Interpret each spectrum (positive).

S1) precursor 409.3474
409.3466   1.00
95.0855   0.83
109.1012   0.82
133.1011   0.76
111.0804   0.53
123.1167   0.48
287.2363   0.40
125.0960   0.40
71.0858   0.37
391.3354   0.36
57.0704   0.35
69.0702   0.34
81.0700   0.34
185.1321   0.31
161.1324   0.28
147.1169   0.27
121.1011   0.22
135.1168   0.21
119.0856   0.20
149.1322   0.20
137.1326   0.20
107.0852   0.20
Level 4: C29H45O+. Eluted at 513 s.
Peak assignments: 57.0704 C4H9+ | 69.0702 C5H9+ | 71.0858 C5H11+ | 81.0700 C6H9+ | 95.0855 C7H11+ | 107.0852 C8H11+ | 109.1012 C8H13+ | 111.0804 C7H11O+ | 119.0856 C9H11+ | 121.1011 C9H13+ | 123.1167 C9H15+ | 125.0960 C8H13O+ | 133.1011 C10H13+ | 135.1168 C10H15+ | 137.1326 C10H17+ | 147.1169 C11H15+ | 149.1322 C11H17+ | 161.1324 C12H17+ | 185.1321 C14H17+ | 287.2363 C20H31O+ | 391.3354 C29H43+ (loss of H2O) | 409.3466 C29H45O+ precursor

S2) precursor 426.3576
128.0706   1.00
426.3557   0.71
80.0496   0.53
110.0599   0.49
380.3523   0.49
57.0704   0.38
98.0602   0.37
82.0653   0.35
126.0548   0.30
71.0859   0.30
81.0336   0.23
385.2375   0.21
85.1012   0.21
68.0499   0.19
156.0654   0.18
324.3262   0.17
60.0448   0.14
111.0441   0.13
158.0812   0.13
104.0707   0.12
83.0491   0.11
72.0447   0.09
Ion formula C25H48NO4+; adduct and structure open. Confidence 0.98. Eluted at 513 s.
Peak assignments: 57.0704 C4H9+ | 60.0448 C2H6NO+ | 68.0499 C4H6N+ | 71.0859 C5H11+ | 72.0447 C3H6NO+ | 80.0496 C5H6N+ | 81.0336 C5H5O+ | 82.0653 C5H8N+ | 83.0491 C5H7O+ | 85.1012 C6H13+ | 98.0602 C5H8NO+ | 104.0707 C4H10NO2+ | 110.0599 C6H8NO+ | 111.0441 C6H7O2+ | 126.0548 C6H8NO2+ | 128.0706 C6H10NO2+ | 156.0654 C7H10NO3+ | 158.0812 C7H12NO3+ | 324.3262 C21H42NO+ | 380.3523 C24H46NO2+ (loss of CH2O2) | 426.3557 C25H48NO4+ precursor

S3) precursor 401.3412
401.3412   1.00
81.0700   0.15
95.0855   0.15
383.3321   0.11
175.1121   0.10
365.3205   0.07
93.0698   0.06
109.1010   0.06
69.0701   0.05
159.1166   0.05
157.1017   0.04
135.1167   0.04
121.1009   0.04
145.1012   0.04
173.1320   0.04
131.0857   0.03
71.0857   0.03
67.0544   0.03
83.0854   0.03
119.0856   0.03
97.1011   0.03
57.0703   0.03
C27H45O2+; most likely C27H44O2 as [M+H]+. No structure assigned. Likely class: Steroids and steroid derivatives. Confidence 0.90. Eluted at 532 s.
Possible structures for C27H44O2 [M+H]+ (probability): 7-Oxocholesterol, CC(C)CCCC(C)C1CCC2C3C(=O)C=C4CC(O)CCC4(C)C3CCC12C: 30% | 7-Dehydrocholesterol 5,6-oxide, CC(C)CCCC(C)C1CCC2C3=CC4OC45CC(O)CCC5(C)C3CCC21C: 8% | C=C1CC(O)C(O)CC1=CC=C1CCCC2(C)C1CCC2C(C)CCCC(C)C: 6% | alfacalcidol, C=C1C(=CC=C2CCCC3(C)C2CCC3C(C)CCCC(C)C)CC(O)CC1O: 6% | CC(C)CCCC(C)C1CCC2C3CC(=O)C4C(=O)CCCC4(C)C3CCC12C: 4% | something else: 46%
Peak assignments: 57.0703 C4H9+ | 67.0544 C5H7+ | 69.0701 C5H9+ | 71.0857 C5H11+ | 81.0700 C6H9+ | 83.0854 C6H11+ | 93.0698 C7H9+ | 95.0855 C7H11+ | 97.1011 C7H13+ | 109.1010 C8H13+ | 119.0856 C9H11+ | 121.1009 C9H13+ | 131.0857 C10H11+ | 135.1167 C10H15+ | 145.1012 C11H13+ | 157.1017 C12H13+ | 159.1166 C12H15+ | 173.1320 C13H17+ | 175.1121 C12H15O+ | 365.3205 C27H41+ (loss of 2 H2O) | 401.3412 C27H45O2+ precursor

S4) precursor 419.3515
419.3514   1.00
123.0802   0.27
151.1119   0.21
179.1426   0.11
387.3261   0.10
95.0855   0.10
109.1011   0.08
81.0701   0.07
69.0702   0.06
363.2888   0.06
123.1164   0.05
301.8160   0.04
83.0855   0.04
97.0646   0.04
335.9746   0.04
Best ion formula, uncertain: C27H47O3+. Confidence 0.78. Eluted at 546 s.
Peak assignments: 69.0702 C5H9+ | 81.0701 C6H9+ | 83.0855 C6H11+ | 95.0855 C7H11+ | 97.0646 C6H9O+ | 109.1011 C8H13+ | 123.0802 C8H11O+ | 123.1164 C9H15+ | 151.1119 C10H15O+ | 179.1426 C12H19O+ | 363.2888 C23H39O3+ (loss of C4H8) | 387.3261 C26H43O2+ (loss of CH4O) | 419.3514 C27H47O3+ precursor

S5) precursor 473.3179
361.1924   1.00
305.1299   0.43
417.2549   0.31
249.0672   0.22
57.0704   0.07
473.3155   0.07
C29H46O3P+; most likely C29H45O3P as [M+H]+. No structure assigned. Likely class: Benzene and substituted derivatives. Confidence 0.92. Eluted at 545 s.
Possible structures for C29H45O3P [M+H]+ (probability): CC(C)(C)c1ccc(OP(C)(=O)Oc2ccc(C(C)(C)C)cc2C(C)(C)C)c(C(C)(C)C)c1: 25% | bis(2,4-ditert-butylphenyl) methyl phosphite, COP(Oc1ccc(C(C)(C)C)cc1C(C)(C)C)Oc1ccc(C(C)(C)C)cc1C(C)(C)C: 14% | Cc1cc(C(C)(C)C)c(OP(O)Oc2ccc(C(C)(C)C)cc2C(C)(C)C)c(C(C)(C)C)c1: 11% | something else: 50%
Peak assignments: 57.0704 C4H9+ | 249.0672 C13H14O3P+ | 305.1299 C17H22O3P+ | 361.1924 C21H30O3P+ | 417.2549 C25H38O3P+ (loss of C4H8) | 473.3155 C29H46O3P+ precursor

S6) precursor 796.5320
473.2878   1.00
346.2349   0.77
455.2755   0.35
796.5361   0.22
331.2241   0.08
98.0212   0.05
Not annotated. Eluted at 532 s.

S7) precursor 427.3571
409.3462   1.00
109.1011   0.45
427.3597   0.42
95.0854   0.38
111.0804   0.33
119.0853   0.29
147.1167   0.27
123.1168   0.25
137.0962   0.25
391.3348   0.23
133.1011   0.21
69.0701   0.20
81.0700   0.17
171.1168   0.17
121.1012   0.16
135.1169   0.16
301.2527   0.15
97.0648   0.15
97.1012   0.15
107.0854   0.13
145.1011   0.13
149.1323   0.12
Ion formula C29H47O2+; adduct and structure open. Likely class: Steroids and steroid derivatives. Confidence 0.99. Eluted at 516 s.
Peak assignments: 69.0701 C5H9+ | 81.0700 C6H9+ | 95.0854 C7H11+ | 97.0648 C6H9O+ | 97.1012 C7H13+ | 107.0854 C8H11+ | 109.1011 C8H13+ | 111.0804 C7H11O+ | 119.0853 C9H11+ | 121.1012 C9H13+ | 123.1168 C9H15+ | 133.1011 C10H13+ | 135.1169 C10H15+ | 137.0962 C9H13O+ | 145.1011 C11H13+ | 147.1167 C11H15+ | 149.1323 C11H17+ | 171.1168 C13H15+ | 301.2527 C21H33O+ | 391.3348 C29H43+ (loss of 2 H2O) | 409.3462 C29H45O+ (loss of H2O) | 427.3597 C29H47O2+ precursor

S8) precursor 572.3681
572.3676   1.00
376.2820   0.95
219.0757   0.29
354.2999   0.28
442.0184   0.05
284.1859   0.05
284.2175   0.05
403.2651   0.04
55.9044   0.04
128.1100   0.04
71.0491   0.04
No annotation. Eluted at 528 s.

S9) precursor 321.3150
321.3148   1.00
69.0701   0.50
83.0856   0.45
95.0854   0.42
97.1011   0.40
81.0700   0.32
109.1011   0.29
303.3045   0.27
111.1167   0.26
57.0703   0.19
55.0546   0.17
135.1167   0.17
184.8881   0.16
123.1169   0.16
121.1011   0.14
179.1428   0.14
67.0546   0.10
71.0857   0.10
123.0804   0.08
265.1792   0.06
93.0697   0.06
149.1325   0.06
Ion formula C22H41O+; adduct and structure open. Likely class: Fatty Acyls. Confidence 1.00. Eluted at 549 s.
Peak assignments: 55.0546 C4H7+ | 57.0703 C4H9+ | 67.0546 C5H7+ | 69.0701 C5H9+ | 71.0857 C5H11+ | 81.0700 C6H9+ | 83.0856 C6H11+ | 93.0697 C7H9+ | 95.0854 C7H11+ | 97.1011 C7H13+ | 109.1011 C8H13+ | 111.1167 C8H15+ | 121.1011 C9H13+ | 123.0804 C8H11O+ | 123.1169 C9H15+ | 135.1167 C10H15+ | 149.1325 C11H17+ | 179.1428 C12H19O+ | 303.3045 C22H39+ (loss of H2O) | 321.3148 C22H41O+ precursor

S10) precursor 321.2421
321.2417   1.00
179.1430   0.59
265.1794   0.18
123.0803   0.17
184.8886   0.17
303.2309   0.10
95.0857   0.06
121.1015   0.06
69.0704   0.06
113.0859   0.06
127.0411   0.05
Ion formula C20H33O3+; adduct and structure open. Confidence 1.00. Eluted at 562 s.
Peak assignments: 69.0704 C5H9+ | 95.0857 C7H11+ | 121.1015 C9H13+ | 123.0803 C8H11O+ | 179.1430 C12H19O+ | 265.1794 C16H25O3+ (loss of C4H8) | 303.2309 C20H31O2+ (loss of H2O) | 321.2417 C20H33O3+ precursor

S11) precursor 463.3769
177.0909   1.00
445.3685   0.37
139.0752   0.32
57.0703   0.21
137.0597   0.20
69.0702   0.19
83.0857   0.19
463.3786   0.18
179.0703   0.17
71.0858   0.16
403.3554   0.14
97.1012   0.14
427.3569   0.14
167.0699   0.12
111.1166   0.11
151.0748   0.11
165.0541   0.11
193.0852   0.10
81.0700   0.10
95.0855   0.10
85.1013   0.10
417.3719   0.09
Ion formula C29H51O4+; adduct and structure open. Confidence 0.99. Eluted at 513 s.
Peak assignments: 57.0703 C4H9+ | 69.0702 C5H9+ | 71.0858 C5H11+ | 81.0700 C6H9+ | 83.0857 C6H11+ | 85.1013 C6H13+ | 95.0855 C7H11+ | 97.1012 C7H13+ | 111.1166 C8H15+ | 137.0597 C8H9O2+ | 139.0752 C8H11O2+ | 151.0748 C9H11O2+ | 165.0541 C9H9O3+ | 167.0699 C9H11O3+ | 177.0909 C11H13O2+ | 179.0703 C10H11O3+ | 193.0852 C11H13O3+ | 417.3719 C28H49O2+ (loss of CH2O2) | 427.3569 C29H47O2+ (loss of 2 H2O) | 445.3685 C29H49O3+ (loss of H2O) | 463.3786 C29H51O4+ precursor

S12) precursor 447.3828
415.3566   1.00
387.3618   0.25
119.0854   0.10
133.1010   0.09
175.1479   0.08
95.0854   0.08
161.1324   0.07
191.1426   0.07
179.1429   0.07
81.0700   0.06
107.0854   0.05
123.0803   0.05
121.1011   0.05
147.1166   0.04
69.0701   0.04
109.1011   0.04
Ion formula C29H51O3+; adduct and structure open. Confidence 0.99. Eluted at 530 s.
Peak assignments: 69.0701 C5H9+ | 81.0700 C6H9+ | 95.0854 C7H11+ | 107.0854 C8H11+ | 109.1011 C8H13+ | 119.0854 C9H11+ | 121.1011 C9H13+ | 123.0803 C8H11O+ | 133.1010 C10H13+ | 147.1166 C11H15+ | 161.1324 C12H17+ | 175.1479 C13H19+ | 179.1429 C12H19O+ | 191.1426 C13H19O+ | 387.3618 C27H47O+ (loss of C2H4O2) | 415.3566 C28H47O2+ (loss of CH4O)

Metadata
Source given for the study: environmental samples
Acquired on: Q Exactive
Method: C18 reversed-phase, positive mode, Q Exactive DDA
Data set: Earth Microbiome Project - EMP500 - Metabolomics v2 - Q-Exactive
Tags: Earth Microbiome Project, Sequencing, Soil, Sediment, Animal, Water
